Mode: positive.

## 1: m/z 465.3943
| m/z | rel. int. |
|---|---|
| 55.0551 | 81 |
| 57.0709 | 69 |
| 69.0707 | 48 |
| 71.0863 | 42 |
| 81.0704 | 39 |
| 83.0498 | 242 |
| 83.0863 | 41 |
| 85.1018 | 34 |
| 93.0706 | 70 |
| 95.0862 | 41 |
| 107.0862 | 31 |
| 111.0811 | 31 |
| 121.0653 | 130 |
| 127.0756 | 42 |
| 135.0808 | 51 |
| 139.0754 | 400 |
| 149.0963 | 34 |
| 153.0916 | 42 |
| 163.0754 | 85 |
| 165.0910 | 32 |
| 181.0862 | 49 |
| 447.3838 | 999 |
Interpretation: Composition C29H53O4+; not identified further. (p = 0.95). CE 27.5.
Peak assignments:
  55.0551: C4H7+
  57.0709: C4H9+
  69.0707: C5H9+
  71.0863: C5H11+
  83.0498: C5H7O+
  83.0863: C6H11+
  93.0706: C7H9+
  95.0862: C7H11+
  121.0653: C8H9O+
  127.0756: C7H11O2+
  135.0808: C9H11O+
  139.0754: C8H11O2+
  153.0916: C9H13O2+
  163.0754: C10H11O2+
  181.0862: C10H13O3+
  447.3838: C29H51O3+

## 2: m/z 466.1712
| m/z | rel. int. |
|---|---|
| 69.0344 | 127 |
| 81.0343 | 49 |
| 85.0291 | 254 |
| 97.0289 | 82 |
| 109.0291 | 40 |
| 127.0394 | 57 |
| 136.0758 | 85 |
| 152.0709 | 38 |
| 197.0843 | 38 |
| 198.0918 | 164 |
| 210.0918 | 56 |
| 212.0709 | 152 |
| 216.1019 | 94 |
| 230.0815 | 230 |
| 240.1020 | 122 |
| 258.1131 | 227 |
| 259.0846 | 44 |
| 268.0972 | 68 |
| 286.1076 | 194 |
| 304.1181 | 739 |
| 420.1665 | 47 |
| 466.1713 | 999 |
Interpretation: Composition C22H28NO10+; not identified further. (p = 0.98). CE 27.5.
Peak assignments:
  69.0344: C4H5O+
  81.0343: C5H5O+
  85.0291: C4H5O2+
  97.0289: C5H5O2+
  109.0291: C6H5O2+
  127.0394: C6H7O3+
  136.0758: C8H10NO+
  152.0709: C8H10NO2+
  198.0918: C13H12NO+
  210.0918: C14H12NO+
  212.0709: C13H10NO2+
  216.1019: C13H14NO2+
  230.0815: C13H12NO3+
  240.1020: C15H14NO2+
  258.1131: C15H16NO3+
  268.0972: C16H14NO3+
  286.1076: C16H16NO4+
  304.1181: C16H18NO5+
  420.1665: C21H26NO8+
  466.1713: C22H28NO10+ (precursor)

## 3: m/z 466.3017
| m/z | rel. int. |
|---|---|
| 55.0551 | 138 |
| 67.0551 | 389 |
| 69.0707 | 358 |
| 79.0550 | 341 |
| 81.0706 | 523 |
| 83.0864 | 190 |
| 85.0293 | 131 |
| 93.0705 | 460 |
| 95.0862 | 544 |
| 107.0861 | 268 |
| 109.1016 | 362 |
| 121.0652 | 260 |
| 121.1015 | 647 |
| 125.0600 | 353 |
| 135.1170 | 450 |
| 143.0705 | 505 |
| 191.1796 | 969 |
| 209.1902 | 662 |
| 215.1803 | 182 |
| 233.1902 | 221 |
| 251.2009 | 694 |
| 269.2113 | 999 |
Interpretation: Ion C22H44NO9+, likely [M+NH4]+ of C22H40O9; structure open. (p = 0.95). CE 27.5.
Peak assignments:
  55.0551: C4H7+
  67.0551: C5H7+
  69.0707: C5H9+
  79.0550: C6H7+
  81.0706: C6H9+
  83.0864: C6H11+
  85.0293: C4H5O2+
  93.0705: C7H9+
  95.0862: C7H11+
  107.0861: C8H11+
  109.1016: C8H13+
  121.0652: C8H9O+
  121.1015: C9H13+
  125.0600: C7H9O2+
  135.1170: C10H15+
  143.0705: C7H11O3+
  191.1796: C14H23+
  209.1902: C14H25O+
  215.1803: C16H23+
  233.1902: C16H25O+
  251.2009: C16H27O2+
  269.2113: C16H29O3+

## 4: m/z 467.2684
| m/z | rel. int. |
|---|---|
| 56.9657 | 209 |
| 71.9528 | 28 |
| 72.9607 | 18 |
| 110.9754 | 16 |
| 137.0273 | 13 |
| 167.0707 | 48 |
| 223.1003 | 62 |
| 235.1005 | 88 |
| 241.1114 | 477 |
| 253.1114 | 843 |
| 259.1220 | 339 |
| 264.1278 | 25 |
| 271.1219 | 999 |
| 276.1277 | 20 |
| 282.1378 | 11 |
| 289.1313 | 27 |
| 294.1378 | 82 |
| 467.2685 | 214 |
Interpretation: No annotation. CE 27.5.

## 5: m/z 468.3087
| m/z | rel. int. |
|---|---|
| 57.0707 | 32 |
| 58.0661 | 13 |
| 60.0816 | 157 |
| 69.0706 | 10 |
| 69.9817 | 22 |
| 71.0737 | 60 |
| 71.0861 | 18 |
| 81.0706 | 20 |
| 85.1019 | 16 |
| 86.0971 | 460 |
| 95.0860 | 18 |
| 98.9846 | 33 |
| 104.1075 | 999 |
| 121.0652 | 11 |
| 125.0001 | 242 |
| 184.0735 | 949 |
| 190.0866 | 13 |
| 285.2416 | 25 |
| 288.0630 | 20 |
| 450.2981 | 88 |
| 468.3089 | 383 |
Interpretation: Lipid: LPC 14:0 (C22H46NO7P, [M+H]+). CE 27.5.
Peak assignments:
  60.0816: C3H10N+
  86.0971: C5H12N+
  104.1075: C5H14NO+
  125.0001: C2H6O4P+
  184.0735: C5H15NO4P+
  450.2981: C22H45NO6P+
  468.3089: C22H47NO7P+ (precursor)

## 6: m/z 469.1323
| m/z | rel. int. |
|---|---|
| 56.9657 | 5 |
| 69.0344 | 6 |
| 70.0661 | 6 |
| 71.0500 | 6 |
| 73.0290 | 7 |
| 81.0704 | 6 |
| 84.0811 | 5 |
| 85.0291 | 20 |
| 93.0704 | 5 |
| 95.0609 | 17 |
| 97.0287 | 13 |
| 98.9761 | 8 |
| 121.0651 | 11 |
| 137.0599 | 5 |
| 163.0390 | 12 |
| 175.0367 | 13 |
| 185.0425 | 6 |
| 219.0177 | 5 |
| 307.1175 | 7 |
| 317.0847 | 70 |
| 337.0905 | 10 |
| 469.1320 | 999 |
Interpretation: Ion C19H26NaO12+, likely [M+Na]+ of C19H26O12; structure open. (p = 0.99). CE 27.5.
Peak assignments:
  69.0344: C4H5O+
  71.0500: C4H7O+
  73.0290: C3H5O2+
  81.0704: C6H9+
  85.0291: C4H5O2+
  93.0704: C7H9+
  97.0287: C5H5O2+
  121.0651: C8H9O+
  137.0599: C8H9O2+
  163.0390: C9H7O3+
  175.0367: C8H8NaO3+
  185.0425: C6H10NaO5+
  307.1175: C16H19O6+
  317.0847: C11H18NaO9+
  337.0905: C14H18NaO8+
  469.1320: C19H26NaO12+ (precursor)
Candidates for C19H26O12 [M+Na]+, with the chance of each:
  COC(=O)c1ccc(OC2OC(CO)C(O)C(O)C2OC2OCC(O)(CO)C2O)cc1, p=0.19
  Gaultherin, COC(=O)c1ccccc1OC1OC(COC2OCC(O)C(O)C2O)C(O)C(O)C1O, p=0.04
  Bungeiside D, CC(=O)c1ccc(OC2OC(COC3OCC(O)C(O)C3O)C(O)C(O)C2O)cc1O, p=0.04
  something else, p=0.73

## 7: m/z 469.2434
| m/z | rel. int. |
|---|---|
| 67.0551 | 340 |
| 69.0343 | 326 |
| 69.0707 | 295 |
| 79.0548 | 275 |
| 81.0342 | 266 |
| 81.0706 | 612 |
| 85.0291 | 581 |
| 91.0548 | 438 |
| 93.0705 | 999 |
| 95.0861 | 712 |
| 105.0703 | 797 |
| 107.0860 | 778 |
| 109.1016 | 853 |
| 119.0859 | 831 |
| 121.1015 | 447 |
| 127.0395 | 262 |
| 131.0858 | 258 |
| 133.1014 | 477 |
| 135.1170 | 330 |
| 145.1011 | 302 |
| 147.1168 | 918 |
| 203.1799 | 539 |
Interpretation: Composition C24H37O9+; not identified further. (p = 0.98). CE 27.5.
Peak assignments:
  67.0551: C5H7+
  69.0343: C4H5O+
  69.0707: C5H9+
  79.0548: C6H7+
  81.0342: C5H5O+
  81.0706: C6H9+
  85.0291: C4H5O2+
  91.0548: C7H7+
  93.0705: C7H9+
  95.0861: C7H11+
  105.0703: C8H9+
  107.0860: C8H11+
  109.1016: C8H13+
  119.0859: C9H11+
  121.1015: C9H13+
  127.0395: C6H7O3+
  131.0858: C10H11+
  133.1014: C10H13+
  135.1170: C10H15+
  145.1011: C11H13+
  147.1168: C11H15+
  203.1799: C15H23+

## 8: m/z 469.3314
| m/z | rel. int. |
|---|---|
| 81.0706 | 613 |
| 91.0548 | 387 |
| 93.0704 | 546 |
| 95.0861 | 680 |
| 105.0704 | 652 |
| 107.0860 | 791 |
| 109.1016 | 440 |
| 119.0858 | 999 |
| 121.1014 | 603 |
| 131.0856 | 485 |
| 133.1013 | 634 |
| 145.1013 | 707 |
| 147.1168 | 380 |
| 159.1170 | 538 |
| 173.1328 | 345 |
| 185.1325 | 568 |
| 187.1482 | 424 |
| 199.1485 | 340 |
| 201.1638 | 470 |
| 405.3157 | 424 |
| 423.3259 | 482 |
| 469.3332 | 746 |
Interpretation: Ion C30H45O4+, likely [M+H]+ of C30H44O4; structure open. Likely class: Prenol lipids. (p = 0.78). CE 27.5.
Peak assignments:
  81.0706: C6H9+
  91.0548: C7H7+
  93.0704: C7H9+
  95.0861: C7H11+
  105.0704: C8H9+
  107.0860: C8H11+
  109.1016: C8H13+
  119.0858: C9H11+
  121.1014: C9H13+
  131.0856: C10H11+
  133.1013: C10H13+
  145.1013: C11H13+
  147.1168: C11H15+
  159.1170: C12H15+
  173.1328: C13H17+
  185.1325: C14H17+
  187.1482: C14H19+
  199.1485: C15H19+
  201.1638: C15H21+
  405.3157: C29H41O+
  423.3259: C29H43O2+
  469.3332: C30H45O4+ (precursor)
Candidates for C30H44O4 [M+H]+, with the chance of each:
  CC1(C(=O)O)CCC2(C)CCC3(C)C(=C2C1)CC(=O)C1C2(C)CCC(=O)C(C)(C)C2CCC13C, p=0.08
  CC1(C)CCC23CCC4(C)C(CCC5C6(C)CC(=O)C(=O)C(C)(C)C6CCC54C)C2C1OC3=O, p=0.03
  something else, p=0.89

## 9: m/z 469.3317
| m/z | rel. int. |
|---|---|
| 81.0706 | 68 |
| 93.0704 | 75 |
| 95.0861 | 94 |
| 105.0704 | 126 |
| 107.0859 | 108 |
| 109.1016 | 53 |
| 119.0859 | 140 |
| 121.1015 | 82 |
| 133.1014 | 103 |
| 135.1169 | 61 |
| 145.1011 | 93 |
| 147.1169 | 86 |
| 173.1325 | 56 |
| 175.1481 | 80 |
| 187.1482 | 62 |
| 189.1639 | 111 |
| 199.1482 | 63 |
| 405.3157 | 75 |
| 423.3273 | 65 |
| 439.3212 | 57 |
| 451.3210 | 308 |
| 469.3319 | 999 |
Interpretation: Ion C30H45O4+, likely [M+H]+ of C30H44O4; structure open. Likely class: Prenol lipids. (p = 0.78). CE 27.5.
Peak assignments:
  81.0706: C6H9+
  93.0704: C7H9+
  95.0861: C7H11+
  105.0704: C8H9+
  107.0859: C8H11+
  109.1016: C8H13+
  119.0859: C9H11+
  121.1015: C9H13+
  133.1014: C10H13+
  135.1169: C10H15+
  145.1011: C11H13+
  147.1169: C11H15+
  173.1325: C13H17+
  175.1481: C13H19+
  187.1482: C14H19+
  189.1639: C14H21+
  199.1482: C15H19+
  405.3157: C29H41O+
  423.3273: C29H43O2+
  439.3212: C29H43O3+
  451.3210: C30H43O3+
  469.3319: C30H45O4+ (precursor)
Candidates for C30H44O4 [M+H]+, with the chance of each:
  CC1(C(=O)O)CCC2(C)CCC3(C)C(=C2C1)CC(=O)C1C2(C)CCC(=O)C(C)(C)C2CCC13C, p=0.08
  CC1(C)CCC23CCC4(C)C(CCC5C6(C)CC(=O)C(=O)C(C)(C)C6CCC54C)C2C1OC3=O, p=0.03
  something else, p=0.89

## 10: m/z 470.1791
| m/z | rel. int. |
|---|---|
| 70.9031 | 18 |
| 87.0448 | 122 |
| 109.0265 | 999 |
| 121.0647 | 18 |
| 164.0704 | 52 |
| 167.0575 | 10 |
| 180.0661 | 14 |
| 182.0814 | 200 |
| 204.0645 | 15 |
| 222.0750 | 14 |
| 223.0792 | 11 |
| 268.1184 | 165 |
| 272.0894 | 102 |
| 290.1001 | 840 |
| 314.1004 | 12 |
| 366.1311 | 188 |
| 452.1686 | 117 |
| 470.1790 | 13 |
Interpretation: Ion C23H29NNaO8+; neutral C23H29NO8, RDBE 10; structure open. CE 27.5.
Peak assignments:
  87.0448: C4H7O2+
  109.0265: C4H6NaO2+
  164.0704: C9H10NO2+
  182.0814: C9H12NO3+
  268.1184: C13H18NO5+
  272.0894: C13H15NNaO4+
  290.1001: C13H17NNaO5+
  366.1311: C19H21NNaO5+
  452.1686: C23H27NNaO7+
  470.1790: C23H29NNaO8+ (precursor)

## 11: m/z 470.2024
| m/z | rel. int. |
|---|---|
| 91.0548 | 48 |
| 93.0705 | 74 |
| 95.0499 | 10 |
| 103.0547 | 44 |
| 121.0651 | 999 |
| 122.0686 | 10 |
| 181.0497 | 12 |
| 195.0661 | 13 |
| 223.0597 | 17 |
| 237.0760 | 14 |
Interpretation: C22H32NO10+ fits the precursor and fragments; [M+NH4]+ of C22H28O10. Structure not assigned. CE 27.5.
Peak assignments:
  91.0548: C7H7+
  93.0705: C7H9+
  103.0547: C8H7+
  121.0651: C8H9O+

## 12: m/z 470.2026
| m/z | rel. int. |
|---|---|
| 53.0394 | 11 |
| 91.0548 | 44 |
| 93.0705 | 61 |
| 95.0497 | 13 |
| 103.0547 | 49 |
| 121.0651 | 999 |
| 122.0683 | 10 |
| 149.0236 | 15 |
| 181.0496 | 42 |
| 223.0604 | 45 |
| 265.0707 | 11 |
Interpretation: Best formula C22H28O10 as [M+NH4]+; not identified further. CE 27.5.
Peak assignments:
  91.0548: C7H7+
  93.0705: C7H9+
  103.0547: C8H7+
  121.0651: C8H9O+
  181.0496: C9H9O4+
  223.0604: C11H11O5+

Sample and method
Study organism: Osmanthus fragrans
Mass spectrometer: Q Exactive
Dataset: Reference metabolome of Osmanthus fragrans, several tissues, redundant spectra removed
